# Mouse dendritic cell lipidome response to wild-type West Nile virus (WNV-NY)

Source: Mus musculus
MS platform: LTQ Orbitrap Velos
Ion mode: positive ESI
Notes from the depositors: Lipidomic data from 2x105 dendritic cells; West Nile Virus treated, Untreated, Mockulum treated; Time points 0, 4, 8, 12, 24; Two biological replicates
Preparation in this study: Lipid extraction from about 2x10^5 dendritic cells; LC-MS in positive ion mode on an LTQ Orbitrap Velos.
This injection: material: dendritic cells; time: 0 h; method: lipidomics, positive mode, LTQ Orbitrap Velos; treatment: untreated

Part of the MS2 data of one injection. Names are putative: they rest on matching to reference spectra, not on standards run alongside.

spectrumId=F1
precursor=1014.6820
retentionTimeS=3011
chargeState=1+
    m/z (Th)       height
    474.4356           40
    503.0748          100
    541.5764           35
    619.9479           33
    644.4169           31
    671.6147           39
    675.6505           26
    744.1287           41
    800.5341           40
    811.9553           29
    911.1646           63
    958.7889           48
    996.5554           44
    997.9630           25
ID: Not annotated.

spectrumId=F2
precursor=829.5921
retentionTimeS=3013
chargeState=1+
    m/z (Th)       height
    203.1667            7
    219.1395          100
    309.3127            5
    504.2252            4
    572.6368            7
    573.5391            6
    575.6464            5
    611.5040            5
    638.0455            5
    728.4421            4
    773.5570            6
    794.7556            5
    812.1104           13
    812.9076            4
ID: Unknown.

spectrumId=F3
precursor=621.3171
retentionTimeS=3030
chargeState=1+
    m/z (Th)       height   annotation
    159.0821            3   C11H11O+
    213.1661            4    C16H21+
    215.1452           11   C15H19O+
    223.0542           13 C11H12O3P+
    243.1769            4   C17H23O+
    271.2083           19   C19H27O+
    279.1172           21
    335.1805           14
    377.0950            3 C15H23O7P2+
    433.1585           24 C19H31O7P2+
    453.1275           17 C21H27O7P2+
    509.1904           40 C25H35O7P2+
    565.2543            6 C29H43O7P2+ (loss of C4H8)
    621.3165          100 C33H51O7P2+ precursor
ID: Ion C33H51O7P2+, likely [M+H]+ of C33H50O7P2; structure open. Likely class: Benzene and substituted derivatives. Confidence 0.96.
Ranked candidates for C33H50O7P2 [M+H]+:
- CC(C)(C)c1ccc(OP2OCC3(CO2)COP(=O)(Oc2ccc(C(C)(C)C)cc2C(C)(C)C)OC3)c(C(C)(C)C)c1 0.30
- CC(C)(C)c1ccc(OP2(=O)OCC3(CO2)COP(=O)(c2ccc(C(C)(C)C)cc2C(C)(C)C)OC3)c(C(C)(C)C)c1 (in silico) 0.04
- other 0.66

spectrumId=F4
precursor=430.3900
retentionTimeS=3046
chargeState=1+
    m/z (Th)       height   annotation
    156.1399            6   C9H18NO+
    174.1508           70  C9H20NO2+
    297.2819           34  C19H37O2+
    360.0327            2
    412.3831            4 C25H50NO3+ (loss of H2O)
    430.3963          100 C25H52NO4+ precursor
ID: Ion C25H52NO4+, likely [M+H]+ of C25H51NO4; structure open. Likely class: Fatty Acyls. Confidence 0.98.
Ranked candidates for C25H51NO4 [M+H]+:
- CCCCCCCCCCCCCCCC(=O)OC(C)CN(CC(C)O)CC(C)O (in silico) 0.17
- other 0.83

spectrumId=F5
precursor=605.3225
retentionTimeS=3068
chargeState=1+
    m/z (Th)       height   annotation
    159.0821           13   C11H11O+
    193.0432            9
    213.1661           12    C16H21+
    215.1453           27   C15H19O+
    223.0541           26 C11H12O3P+
    241.0649            9
    243.1767           10   C17H23O+
    271.2085           62   C19H27O+
    279.1173          100
    297.1281           16
    335.1805           45
    343.0894            9 C15H21O5P2+
    361.1006            7 C15H23O6P2+
    605.3215           49 C33H51O6P2+ precursor
ID: [M+H]+ of C33H50O6P2: Bis (2,4-di-tert-butylphenyl) pentaerythritol diphosphite, CC(C)(C)c1ccc(OP2OCC3(CO2)COP(Oc2ccc(C(C)(C)C)cc2C(C)(C)C)OC3)c(C(C)(C)C)c1, or an isomer much like it. Likely class: Benzene and substituted derivatives. Confidence 0.91.
Ranked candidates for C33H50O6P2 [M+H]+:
- Bis (2,4-di-tert-butylphenyl) pentaerythritol diphosphite, CC(C)(C)c1ccc(OP2OCC3(CO2)COP(Oc2ccc(C(C)(C)C)cc2C(C)(C)C)OC3)c(C(C)(C)C)c1 0.41
- other 0.59

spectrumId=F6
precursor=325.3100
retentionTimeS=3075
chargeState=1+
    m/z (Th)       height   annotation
     95.0865           11     C7H11+
     97.1022            9     C7H13+
    103.0765            2
    109.1023           10     C8H13+
    111.1180            4     C8H15+
    123.1181            7     C9H15+
    137.1337            3
    139.1134            2
    235.2444            3
    251.2398            2
    253.2552           19 C17H33O+ (loss of C4H8O)
    271.2659           78 C17H35O2+ (loss of C4H6)
    325.3108          100 C21H41O2+ precursor
ID: The ion is C21H41O2+. Confidence 0.94.
Ranked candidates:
- cyclobutyl heptadecanoate, CCCCCCCCCCCCCCCCC(=O)OC1CCC1 as [M+H]+ 0.18
- CCCCCCCCCCCCCCCCC(=O)OC(C)C(C)O as [M+H-H2O]+ 0.03
- other 0.79

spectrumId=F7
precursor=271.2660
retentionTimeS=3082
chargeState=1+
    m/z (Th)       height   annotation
     95.0865           12     C7H11+
     97.1022           13     C7H13+
    101.0608            7    C5H9O2+
    103.0764           36   C5H11O2+
    109.1023            7     C8H13+
    117.0922           15   C6H13O2+
    121.1024            7     C9H13+
    125.0972            7    C8H13O+
    131.1078            8   C7H15O2+
    135.1181            7    C10H15+
    139.1130            7    C9H15O+
    158.1556           16
    173.1553            7 C10H21O2+ (loss of C7H14)
    271.2661          100 C17H35O2+ precursor
ID: Ion C17H35O2+, likely [M+H]+ of C17H34O2; structure open. Likely class: Fatty Acyls. Confidence 0.98.

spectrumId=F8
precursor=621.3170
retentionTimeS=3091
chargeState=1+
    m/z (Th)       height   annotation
    159.0821            4   C11H11O+
    213.1659            4    C16H21+
    215.1452           10   C15H19O+
    223.0542           13 C11H12O3P+
    243.1770            3   C17H23O+
    271.2085           21   C19H27O+
    279.1173           21
    335.1805           14
    377.0950            3 C15H23O7P2+
    433.1586           22 C19H31O7P2+
    453.1277           18 C21H27O7P2+
    509.1905           42 C25H35O7P2+
    565.2533            7 C29H43O7P2+ (loss of C4H8)
    621.3167          100 C33H51O7P2+ precursor
ID: Ion C33H51O7P2+, likely [M+H]+ of C33H50O7P2; structure open. Likely class: Benzene and substituted derivatives. Confidence 0.96.
Ranked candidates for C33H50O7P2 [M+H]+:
- CC(C)(C)c1ccc(OP2OCC3(CO2)COP(=O)(Oc2ccc(C(C)(C)C)cc2C(C)(C)C)OC3)c(C(C)(C)C)c1 0.30
- CC(C)(C)c1ccc(OP2(=O)OCC3(CO2)COP(=O)(c2ccc(C(C)(C)C)cc2C(C)(C)C)OC3)c(C(C)(C)C)c1 (in silico) 0.04
- other 0.66

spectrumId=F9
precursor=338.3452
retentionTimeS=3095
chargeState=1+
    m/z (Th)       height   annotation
     95.0866           10     C7H11+
     97.1022           18     C7H13+
    100.0768            7   C5H10NO+
    109.1024           10     C8H13+
    111.1180           12     C8H15+
    114.0925           12   C6H12NO+
    121.1024            7     C9H13+
    128.1083           10   C7H14NO+
    135.1182           11    C10H15+
    142.1242            7   C8H16NO+
    149.1340            9    C11H17+
    303.3080           28 C22H39+ (loss of H2O + NH3)
    321.3184           31 C22H41O+ (loss of NH3)
    338.3453          100 C22H44NO+ precursor
ID: Ion C22H44NO+, likely [M+H]+ of C22H43NO; structure open. Likely class: Fatty Acyls. Confidence 0.97.

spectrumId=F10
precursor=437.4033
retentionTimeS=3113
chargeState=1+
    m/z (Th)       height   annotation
     95.0866           84     C7H11+
     97.1022           80     C7H13+
    109.1023           85     C8H13+
    111.1180           62     C8H15+
    123.1181           57     C9H15+
    125.1337           29     C9H17+
    137.1338           36    C10H17+
    319.3394           44    C23H43+
    329.3236           33
    337.3500           32   C23H45O+
    347.3343          100 C24H43O+ (loss of C4H10O2)
    365.3449           67 C24H45O2+ (loss of C4H8O)
    383.3558           82 C24H47O3+ (loss of C4H6)
    437.4034           72 C28H53O3+ precursor
ID: Ion formula probably C28H53O3+. Confidence 0.72.

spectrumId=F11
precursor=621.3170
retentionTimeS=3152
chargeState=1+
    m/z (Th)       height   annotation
    159.0822            3   C11H11O+
    213.1664            3    C16H21+
    215.1455           10   C15H19O+
    223.0544           12 C11H12O3P+
    243.1772            3   C17H23O+
    271.2088           17   C19H27O+
    279.1175           18
    335.1807           13
    377.0956            3 C15H23O7P2+
    433.1589           23 C19H31O7P2+
    453.1277           14 C21H27O7P2+
    509.1909           36 C25H35O7P2+
    565.2538            6 C29H43O7P2+ (loss of C4H8)
    621.3171          100 C33H51O7P2+ precursor
ID: Ion C33H51O7P2+, likely [M+H]+ of C33H50O7P2; structure open. Likely class: Benzene and substituted derivatives. Confidence 0.96.
Ranked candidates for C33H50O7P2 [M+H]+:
- CC(C)(C)c1ccc(OP2OCC3(CO2)COP(=O)(Oc2ccc(C(C)(C)C)cc2C(C)(C)C)OC3)c(C(C)(C)C)c1 0.30
- CC(C)(C)c1ccc(OP2(=O)OCC3(CO2)COP(=O)(c2ccc(C(C)(C)C)cc2C(C)(C)C)OC3)c(C(C)(C)C)c1 (in silico) 0.04
- other 0.66

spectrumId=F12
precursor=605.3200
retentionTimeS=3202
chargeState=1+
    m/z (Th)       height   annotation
    159.0823            7   C11H11O+
    193.0434            5
    213.1662            8    C16H21+
    215.1455           17   C15H19O+
    223.0544           10 C11H12O3P+
    241.0651            5
    243.1771            9   C17H23O+
    271.2088           50   C19H27O+
    279.1175           58
    297.1285            8
    335.1808           77
    493.1966            5
    549.2609            5
    605.3224          100 C33H51O6P2+ precursor
ID: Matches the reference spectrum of Bis (2,4-di-tert-butylphenyl) pentaerythritol diphosphite. Formula C33H50O6P2, ion [M+H]+, structure CC(C)(C)c1ccc(OP2OCC3(CO2)COP(Oc2ccc(C(C)(C)C)cc2C(C)(C)C)OC3)c(C(C)(C)C)c1.

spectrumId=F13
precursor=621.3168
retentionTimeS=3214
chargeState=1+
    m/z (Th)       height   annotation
    159.0820            4   C11H11O+
    213.1661            4    C16H21+
    215.1454           11   C15H19O+
    223.0543           14 C11H12O3P+
    243.1771            4   C17H23O+
    271.2086           21   C19H27O+
    279.1174           22
    335.1807           15
    377.0957            3 C15H23O7P2+
    433.1588           23 C19H31O7P2+
    453.1274           17 C21H27O7P2+
    509.1905           43 C25H35O7P2+
    565.2540            6 C29H43O7P2+ (loss of C4H8)
    621.3168          100 C33H51O7P2+ precursor
ID: Ion C33H51O7P2+, likely [M+H]+ of C33H50O7P2; structure open. Likely class: Benzene and substituted derivatives. Confidence 0.96.
Ranked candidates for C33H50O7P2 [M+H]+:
- CC(C)(C)c1ccc(OP2OCC3(CO2)COP(=O)(Oc2ccc(C(C)(C)C)cc2C(C)(C)C)OC3)c(C(C)(C)C)c1 0.30
- CC(C)(C)c1ccc(OP2(=O)OCC3(CO2)COP(=O)(c2ccc(C(C)(C)C)cc2C(C)(C)C)OC3)c(C(C)(C)C)c1 (in silico) 0.04
- other 0.66

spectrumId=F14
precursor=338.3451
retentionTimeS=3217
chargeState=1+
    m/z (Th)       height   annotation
     95.0866           10     C7H11+
     97.1023           18     C7H13+
    109.1025           10     C8H13+
    111.1182           12     C8H15+
    114.0926           11   C6H12NO+
    121.1026            7     C9H13+
    128.1084           11   C7H14NO+
    135.1183           11    C10H15+
    142.1242            7   C8H16NO+
    149.1341           10    C11H17+
    163.1500            7    C12H19+
    303.3081           28 C22H39+ (loss of H2O + NH3)
    321.3186           31 C22H41O+ (loss of NH3)
    338.3456          100 C22H44NO+ precursor
ID: Ion C22H44NO+, likely [M+H]+ of C22H43NO; structure open. Likely class: Fatty Acyls. Confidence 0.97.

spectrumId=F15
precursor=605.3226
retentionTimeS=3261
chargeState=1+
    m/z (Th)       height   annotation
    159.0823           10   C11H11O+
    193.0433            9
    213.1663           12    C16H21+
    215.1454           29   C15H19O+
    223.0544           25 C11H12O3P+
    241.0650            9
    243.1769           11   C17H23O+
    271.2087           56   C19H27O+
    279.1175          100
    297.1283           16
    335.1807           39
    343.0896           10 C15H21O5P2+
    361.1005            7 C15H23O6P2+
    605.3221           45 C33H51O6P2+ precursor
ID: [M+H]+ of C33H50O6P2: Bis (2,4-di-tert-butylphenyl) pentaerythritol diphosphite, CC(C)(C)c1ccc(OP2OCC3(CO2)COP(Oc2ccc(C(C)(C)C)cc2C(C)(C)C)OC3)c(C(C)(C)C)c1, or an isomer much like it. Likely class: Benzene and substituted derivatives. Confidence 0.91.
Ranked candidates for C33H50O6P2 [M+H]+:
- Bis (2,4-di-tert-butylphenyl) pentaerythritol diphosphite, CC(C)(C)c1ccc(OP2OCC3(CO2)COP(Oc2ccc(C(C)(C)C)cc2C(C)(C)C)OC3)c(C(C)(C)C)c1 0.41
- other 0.59

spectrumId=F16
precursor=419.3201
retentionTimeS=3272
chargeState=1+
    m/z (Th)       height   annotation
     95.0866           10     C7H11+
     97.0660            5     C6H9O+
    109.1021            7     C8H13+
    117.0113           10
    118.0147            4
    119.0240            3
    121.1023            6     C9H13+
    123.1183            4
    149.0249          100    C8H5O3+
    153.0971            3
    181.9966            3
    212.0022            3
    313.1282            3
    401.3813            7
ID: Ion C26H43O4+, likely [M+H]+ of C26H42O4; structure open. Likely class: Benzene and substituted derivatives. Confidence 0.92.
Ranked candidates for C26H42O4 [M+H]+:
- Diisononyl phthalate, CC(C)CCCCCCOC(=O)c1ccccc1C(=O)OCCCCCCC(C)C 0.30
- Octyl decyl phthalate, CCCCCCCCCCOC(=O)c1ccccc1C(=O)OCCCCCCCC 0.03
- Dinonyl phthalate, CCCCCCCCCOC(=O)c1ccccc1C(=O)OCCCCCCCCC 0.03
- other 0.64

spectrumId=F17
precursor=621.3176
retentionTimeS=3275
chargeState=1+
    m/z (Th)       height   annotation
    159.0821            3   C11H11O+
    213.1661            3    C16H21+
    215.1453           11   C15H19O+
    223.0542           15 C11H12O3P+
    243.1770            3   C17H23O+
    271.2086           21   C19H27O+
    279.1174           21
    335.1805           13
    377.0952            4 C15H23O7P2+
    433.1588           21 C19H31O7P2+
    453.1279           16 C21H27O7P2+
    509.1906           42 C25H35O7P2+
    565.2541            7 C29H43O7P2+ (loss of C4H8)
    621.3167          100 C33H51O7P2+ precursor
ID: Ion C33H51O7P2+, likely [M+H]+ of C33H50O7P2; structure open. Likely class: Benzene and substituted derivatives. Confidence 0.96.
Ranked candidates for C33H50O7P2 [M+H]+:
- CC(C)(C)c1ccc(OP2OCC3(CO2)COP(=O)(Oc2ccc(C(C)(C)C)cc2C(C)(C)C)OC3)c(C(C)(C)C)c1 0.30
- CC(C)(C)c1ccc(OP2(=O)OCC3(CO2)COP(=O)(c2ccc(C(C)(C)C)cc2C(C)(C)C)OC3)c(C(C)(C)C)c1 (in silico) 0.04
- other 0.66

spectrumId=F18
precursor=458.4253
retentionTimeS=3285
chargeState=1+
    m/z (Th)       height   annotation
    116.1083            2
    156.1401            6   C9H18NO+
    174.1509           39  C9H20NO2+
    325.3138           85  C21H41O2+
    440.4147            5 C27H54NO3+ (loss of H2O)
    458.4254          100 C27H56NO4+ precursor
ID: Ion C27H56NO4+, likely [M+H]+ of C27H55NO4; structure open. Likely class: Fatty Acyls. Confidence 0.94.
Ranked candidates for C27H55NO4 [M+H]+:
- CCCCCCCCCCCCCCCCCC(=O)OC(C)CN(CC(C)O)CC(C)O (in silico) 0.10
- other 0.90

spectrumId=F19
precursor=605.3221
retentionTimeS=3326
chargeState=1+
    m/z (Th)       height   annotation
    159.0821           10   C11H11O+
    193.0431            9
    213.1660           13    C16H21+
    215.1452           27   C15H19O+
    223.0542           24 C11H12O3P+
    241.0650            8
    243.1768           10   C17H23O+
    271.2085           60   C19H27O+
    279.1173          100
    297.1281           14
    335.1804           53
    343.0893            9 C15H21O5P2+
    493.1959            7 C25H35O6P2+
    605.3215           69 C33H51O6P2+ precursor
ID: [M+H]+ of C33H50O6P2: Bis (2,4-di-tert-butylphenyl) pentaerythritol diphosphite, CC(C)(C)c1ccc(OP2OCC3(CO2)COP(Oc2ccc(C(C)(C)C)cc2C(C)(C)C)OC3)c(C(C)(C)C)c1, or an isomer much like it. Likely class: Benzene and substituted derivatives. Confidence 0.91.
Ranked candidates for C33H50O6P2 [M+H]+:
- Bis (2,4-di-tert-butylphenyl) pentaerythritol diphosphite, CC(C)(C)c1ccc(OP2OCC3(CO2)COP(Oc2ccc(C(C)(C)C)cc2C(C)(C)C)OC3)c(C(C)(C)C)c1 0.41
- other 0.59

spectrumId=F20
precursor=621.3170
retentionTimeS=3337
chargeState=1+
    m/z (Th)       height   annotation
    159.0822            4   C11H11O+
    213.1663            4    C16H21+
    215.1455           12   C15H19O+
    223.0543           15 C11H12O3P+
    243.1770            4   C17H23O+
    271.2087           23   C19H27O+
    279.1174           25
    335.1807           16
    377.0953            3 C15H23O7P2+
    433.1588           23 C19H31O7P2+
    453.1279           19 C21H27O7P2+
    509.1906           48 C25H35O7P2+
    565.2536            7 C29H43O7P2+ (loss of C4H8)
    621.3163          100 C33H51O7P2+ precursor
ID: Ion C33H51O7P2+, likely [M+H]+ of C33H50O7P2; structure open. Likely class: Benzene and substituted derivatives. Confidence 0.96.
Ranked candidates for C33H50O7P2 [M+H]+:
- CC(C)(C)c1ccc(OP2OCC3(CO2)COP(=O)(Oc2ccc(C(C)(C)C)cc2C(C)(C)C)OC3)c(C(C)(C)C)c1 0.30
- CC(C)(C)c1ccc(OP2(=O)OCC3(CO2)COP(=O)(c2ccc(C(C)(C)C)cc2C(C)(C)C)OC3)c(C(C)(C)C)c1 (in silico) 0.04
- other 0.66

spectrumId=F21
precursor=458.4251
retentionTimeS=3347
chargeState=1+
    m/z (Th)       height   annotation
     98.0976            2
    116.1082            2
    156.1400           11   C9H18NO+
    174.1507           87  C9H20NO2+
    325.3136           52  C21H41O2+
    440.4148            6 C27H54NO3+ (loss of H2O)
    458.4252          100 C27H56NO4+ precursor
ID: Ion C27H56NO4+, likely [M+H]+ of C27H55NO4; structure open. Likely class: Fatty Acyls. Confidence 0.94.
Ranked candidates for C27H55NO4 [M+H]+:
- CCCCCCCCCCCCCCCCCC(=O)OC(C)CN(CC(C)O)CC(C)O (in silico) 0.10
- other 0.90

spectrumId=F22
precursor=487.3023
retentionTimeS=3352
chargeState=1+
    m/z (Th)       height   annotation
    319.1123           16 C17H20O4P+
    375.1760          100 C21H28O4P+
    431.2387           17 C25H36O4P+ (loss of C4H8)
ID: Ion C29H44O4P+, likely [M+H]+ of C29H43O4P; structure open. Likely class: Organic phosphoric acids and derivatives. Confidence 0.92.
Ranked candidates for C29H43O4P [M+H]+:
- CC(C)(C)c1cc2c(c(C(C)(C)C)c1)OP(=O)(O)Oc1c(cc(C(C)(C)C)cc1C(C)(C)C)C2 0.33
- CC(C)(C)c1ccc2c(C(C)(C)C)c1Cc1c(C(C)(C)C)ccc(c1C(C)(C)C)OP(=O)(O)O2 0.04
- COP1(=O)Oc2c(cc(C(C)(C)C)cc2C(C)(C)C)-c2cc(C(C)(C)C)cc(C(C)(C)C)c2O1 0.04
- CC(C)(C)c1cc2c(c(C(C)(C)C)c1)Cc1c(cc(C(C)(C)C)cc1C(C)(C)C)OP(=O)(O)O2 0.04
- other 0.55

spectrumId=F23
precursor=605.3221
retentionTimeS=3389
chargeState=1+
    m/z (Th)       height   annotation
    159.0821           10   C11H11O+
    193.0433            8
    213.1660           11    C16H21+
    215.1453           24   C15H19O+
    223.0542           20 C11H12O3P+
    241.0650            9
    243.1769           10   C17H23O+
    271.2086           60   C19H27O+
    279.1173          100
    297.1281           13
    335.1805           50
    343.0893            9 C15H21O5P2+
    493.1959            7 C25H35O6P2+
    605.3217           63 C33H51O6P2+ precursor
ID: [M+H]+ of C33H50O6P2: Bis (2,4-di-tert-butylphenyl) pentaerythritol diphosphite, CC(C)(C)c1ccc(OP2OCC3(CO2)COP(Oc2ccc(C(C)(C)C)cc2C(C)(C)C)OC3)c(C(C)(C)C)c1, or an isomer much like it. Likely class: Benzene and substituted derivatives. Confidence 0.91.
Ranked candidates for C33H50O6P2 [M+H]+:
- Bis (2,4-di-tert-butylphenyl) pentaerythritol diphosphite, CC(C)(C)c1ccc(OP2OCC3(CO2)COP(Oc2ccc(C(C)(C)C)cc2C(C)(C)C)OC3)c(C(C)(C)C)c1 0.41
- other 0.59

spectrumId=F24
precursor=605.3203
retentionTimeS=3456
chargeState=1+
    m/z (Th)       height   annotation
    159.0821           13   C11H11O+
    193.0432            8
    213.1659           13    C16H21+
    215.1452           28   C15H19O+
    223.0542           22 C11H12O3P+
    241.0647            8
    243.1767           12   C17H23O+
    271.2084           75   C19H27O+
    279.1172          100
    297.1280           15
    335.1804           68
    343.0893            8
    493.1961            7
    605.3216           71 C33H51O6P2+ precursor
ID: [M+H]+, C33H50O6P2, CC(C)(C)c1ccc(OP2OCC3(CO2)COP(Oc2ccc(C(C)(C)C)cc2C(C)(C)C)OC3)c(C(C)(C)C)c1, Bis (2,4-di-tert-butylphenyl) pentaerythritol diphosphite [level 2]

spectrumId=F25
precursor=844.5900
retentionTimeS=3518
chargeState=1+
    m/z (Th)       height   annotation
    133.0866           16
    163.1143           21   C11H15O+
    184.0753          100 C5H15NO4P+
    206.1932           22   C14H24N+
    219.1763           97   C15H23O+
    255.2346           29  C16H31O2+
    309.2808           30  C20H37O2+
    311.2957           23  C20H39O2+
    369.1858           17
    408.2168           48 C18H35NO7P+
    676.2220           17
    731.2879           25
    732.2788           78
    788.3410           73
ID: Formula only (level 4): ion C49H83NO8P+; adduct uncertain.

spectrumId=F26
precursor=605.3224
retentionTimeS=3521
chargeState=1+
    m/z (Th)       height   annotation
    159.0821           11   C11H11O+
    193.0432            8
    213.1661           12    C16H21+
    215.1452           27   C15H19O+
    223.0541           24 C11H12O3P+
    241.0649            9
    243.1769            9   C17H23O+
    271.2084           53   C19H27O+
    279.1172          100
    297.1281           13
    335.1805           42
    343.0894            9 C15H21O5P2+
    493.1950            7 C25H35O6P2+
    605.3213           53 C33H51O6P2+ precursor
ID: [M+H]+ of C33H50O6P2: Bis (2,4-di-tert-butylphenyl) pentaerythritol diphosphite, CC(C)(C)c1ccc(OP2OCC3(CO2)COP(Oc2ccc(C(C)(C)C)cc2C(C)(C)C)OC3)c(C(C)(C)C)c1, or an isomer much like it. Likely class: Benzene and substituted derivatives. Confidence 0.91.
Ranked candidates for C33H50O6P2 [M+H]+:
- Bis (2,4-di-tert-butylphenyl) pentaerythritol diphosphite, CC(C)(C)c1ccc(OP2OCC3(CO2)COP(Oc2ccc(C(C)(C)C)cc2C(C)(C)C)OC3)c(C(C)(C)C)c1 0.41
- other 0.59

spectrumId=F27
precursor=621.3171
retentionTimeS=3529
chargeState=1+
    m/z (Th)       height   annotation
    159.0821            4   C11H11O+
    213.1664            5    C16H21+
    215.1454           12   C15H19O+
    223.0543           17 C11H12O3P+
    243.1771            4   C17H23O+
    271.2086           24   C19H27O+
    279.1173           27
    297.1281            4
    335.1805           17
    433.1588           20 C19H31O7P2+
    453.1279           18 C21H27O7P2+
    509.1905           45 C25H35O7P2+
    565.2536           17 C29H43O7P2+ (loss of C4H8)
    621.3154          100 C33H51O7P2+ precursor
ID: Ion C33H51O7P2+, likely [M+H]+ of C33H50O7P2; structure open. Likely class: Benzene and substituted derivatives. Confidence 0.96.
Ranked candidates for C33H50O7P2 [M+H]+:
- CC(C)(C)c1ccc(OP2OCC3(CO2)COP(=O)(Oc2ccc(C(C)(C)C)cc2C(C)(C)C)OC3)c(C(C)(C)C)c1 0.30
- CC(C)(C)c1ccc(OP2(=O)OCC3(CO2)COP(=O)(c2ccc(C(C)(C)C)cc2C(C)(C)C)OC3)c(C(C)(C)C)c1 (in silico) 0.04
- other 0.66

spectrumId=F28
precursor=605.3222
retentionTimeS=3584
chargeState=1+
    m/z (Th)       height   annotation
    159.0820            9   C11H11O+
    193.0431            8
    213.1659           11    C16H21+
    215.1451           26   C15H19O+
    223.0541           21 C11H12O3P+
    241.0647            8
    243.1767            9   C17H23O+
    271.2084           56   C19H27O+
    279.1172          100
    297.1281           14
    335.1804           45
    343.0893            8 C15H21O5P2+
    493.1965            6 C25H35O6P2+
    605.3214           64 C33H51O6P2+ precursor
ID: [M+H]+ of C33H50O6P2: Bis (2,4-di-tert-butylphenyl) pentaerythritol diphosphite, CC(C)(C)c1ccc(OP2OCC3(CO2)COP(Oc2ccc(C(C)(C)C)cc2C(C)(C)C)OC3)c(C(C)(C)C)c1, or an isomer much like it. Likely class: Benzene and substituted derivatives. Confidence 0.91.
Ranked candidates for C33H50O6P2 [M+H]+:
- Bis (2,4-di-tert-butylphenyl) pentaerythritol diphosphite, CC(C)(C)c1ccc(OP2OCC3(CO2)COP(Oc2ccc(C(C)(C)C)cc2C(C)(C)C)OC3)c(C(C)(C)C)c1 0.41
- other 0.59

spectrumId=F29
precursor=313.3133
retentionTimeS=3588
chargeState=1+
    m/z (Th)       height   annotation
     95.0866           15     C7H11+
     97.1022           17     C7H13+
    103.0765           39   C5H11O2+
    109.1024           11     C8H13+
    117.0923           14   C6H13O2+
    121.1025            9     C9H13+
    125.0973            9    C8H13O+
    135.1181           11    C10H15+
    139.1131           12    C9H15O+
    149.1340           11    C11H17+
    153.1289           10   C10H17O+
    201.1868            9  C12H25O2+
    229.2181            9 C14H29O2+ (loss of C6H12)
    313.3125          100 C20H41O2+ precursor
ID: The ion is C20H41O2+. Likely class: Fatty Acyls. Confidence 1.00.

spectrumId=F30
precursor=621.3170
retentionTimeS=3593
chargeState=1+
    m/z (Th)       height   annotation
    159.0820            4   C11H11O+
    193.0430            4
    213.1661            4    C16H21+
    215.1452           13   C15H19O+
    223.0542           15 C11H12O3P+
    243.1767            4   C17H23O+
    271.2085           23   C19H27O+
    279.1172           26
    335.1804           18
    433.1584           22 C19H31O7P2+
    453.1276           18 C21H27O7P2+
    509.1903           46 C25H35O7P2+
    565.2542            7 C29H43O7P2+ (loss of C4H8)
    621.3160          100 C33H51O7P2+ precursor
ID: Ion C33H51O7P2+, likely [M+H]+ of C33H50O7P2; structure open. Likely class: Benzene and substituted derivatives. Confidence 0.96.
Ranked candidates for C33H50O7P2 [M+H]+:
- CC(C)(C)c1ccc(OP2OCC3(CO2)COP(=O)(Oc2ccc(C(C)(C)C)cc2C(C)(C)C)OC3)c(C(C)(C)C)c1 0.30
- CC(C)(C)c1ccc(OP2(=O)OCC3(CO2)COP(=O)(c2ccc(C(C)(C)C)cc2C(C)(C)C)OC3)c(C(C)(C)C)c1 (in silico) 0.04
- other 0.66

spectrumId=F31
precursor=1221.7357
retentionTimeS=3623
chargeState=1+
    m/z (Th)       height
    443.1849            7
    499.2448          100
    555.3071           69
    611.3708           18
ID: Not annotated.

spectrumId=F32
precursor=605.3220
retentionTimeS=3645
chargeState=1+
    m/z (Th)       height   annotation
    159.0820           10   C11H11O+
    193.0432            7
    213.1660           11    C16H21+
    215.1451           27   C15H19O+
    223.0540           22 C11H12O3P+
    241.0645            8
    243.1768            9   C17H23O+
    271.2083           57   C19H27O+
    279.1172          100
    297.1281           14
    335.1803           48
    343.0894           10 C15H21O5P2+
    493.1952            7 C25H35O6P2+
    605.3212           65 C33H51O6P2+ precursor
ID: [M+H]+ of C33H50O6P2: Bis (2,4-di-tert-butylphenyl) pentaerythritol diphosphite, CC(C)(C)c1ccc(OP2OCC3(CO2)COP(Oc2ccc(C(C)(C)C)cc2C(C)(C)C)OC3)c(C(C)(C)C)c1, or an isomer much like it. Likely class: Benzene and substituted derivatives. Confidence 0.91.
Ranked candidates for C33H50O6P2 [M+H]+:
- Bis (2,4-di-tert-butylphenyl) pentaerythritol diphosphite, CC(C)(C)c1ccc(OP2OCC3(CO2)COP(Oc2ccc(C(C)(C)C)cc2C(C)(C)C)OC3)c(C(C)(C)C)c1 0.41
- other 0.59

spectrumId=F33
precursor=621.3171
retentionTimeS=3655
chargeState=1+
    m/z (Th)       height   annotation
    159.0821            4   C11H11O+
    193.0431            3
    213.1658            4    C16H21+
    215.1452           12   C15H19O+
    223.0542           15 C11H12O3P+
    243.1766            4   C17H23O+
    271.2084           22   C19H27O+
    279.1172           23
    335.1804           17
    433.1585           23 C19H31O7P2+
    453.1276           16 C21H27O7P2+
    509.1902           43 C25H35O7P2+
    565.2532            6 C29H43O7P2+ (loss of C4H8)
    621.3162          100 C33H51O7P2+ precursor
ID: Ion C33H51O7P2+, likely [M+H]+ of C33H50O7P2; structure open. Likely class: Benzene and substituted derivatives. Confidence 0.96.
Ranked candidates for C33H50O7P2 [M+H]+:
- CC(C)(C)c1ccc(OP2OCC3(CO2)COP(=O)(Oc2ccc(C(C)(C)C)cc2C(C)(C)C)OC3)c(C(C)(C)C)c1 0.30
- CC(C)(C)c1ccc(OP2(=O)OCC3(CO2)COP(=O)(c2ccc(C(C)(C)C)cc2C(C)(C)C)OC3)c(C(C)(C)C)c1 (in silico) 0.04
- other 0.66
